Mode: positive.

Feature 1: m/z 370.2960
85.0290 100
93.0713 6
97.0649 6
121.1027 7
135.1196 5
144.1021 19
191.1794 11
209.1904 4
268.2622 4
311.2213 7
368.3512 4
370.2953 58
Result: [M+H]+ of CAR 14:1, C21H39NO4 (rule-based lipid annotation). Retention 346 s.
Fragment ions: m/z 85.0290 C4H5O2+; m/z 93.0713 C7H9+; m/z 97.0649 C6H9O+; m/z 121.1027 C9H13+; m/z 144.1021 C7H14NO2+; m/z 191.1794 C14H23+; m/z 209.1904 C14H25O+; m/z 370.2953 C21H40NO4+ (precursor)

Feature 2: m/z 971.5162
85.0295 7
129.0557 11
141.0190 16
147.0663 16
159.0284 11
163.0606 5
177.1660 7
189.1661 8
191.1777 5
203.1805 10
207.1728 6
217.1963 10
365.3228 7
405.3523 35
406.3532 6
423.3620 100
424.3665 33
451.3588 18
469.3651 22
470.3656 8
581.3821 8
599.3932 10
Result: Ion C49H79O19+, likely [M+H]+ of C49H78O19; structure open. Estimated probability 0.92. Retention 353 s.
Fragment ions: m/z 85.0295 C4H5O2+; m/z 129.0557 C6H9O3+; m/z 141.0190 C6H5O4+; m/z 147.0663 C6H11O4+; m/z 163.0606 C6H11O5+; m/z 203.1805 C15H23+; m/z 217.1963 C16H25+; m/z 365.3228 C27H41+; m/z 405.3523 C30H45+; m/z 423.3620 C30H47O+; m/z 451.3588 C31H47O2+

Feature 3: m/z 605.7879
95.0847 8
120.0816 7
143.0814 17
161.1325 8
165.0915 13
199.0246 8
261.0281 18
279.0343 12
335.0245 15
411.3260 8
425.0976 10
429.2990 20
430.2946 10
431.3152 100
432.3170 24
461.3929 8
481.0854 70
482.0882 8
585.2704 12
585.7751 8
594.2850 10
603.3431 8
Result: No annotation. Retention 358 s.

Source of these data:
Source: Mus musculus
MS platform: maXis
Time: day 0
Sex: female
Treatment: Salmonella infection
Extract: 50% methanol
Health: healthy
Material: feces
Method: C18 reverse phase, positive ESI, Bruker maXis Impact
Data set: SEED - Mouse Fecal Samples
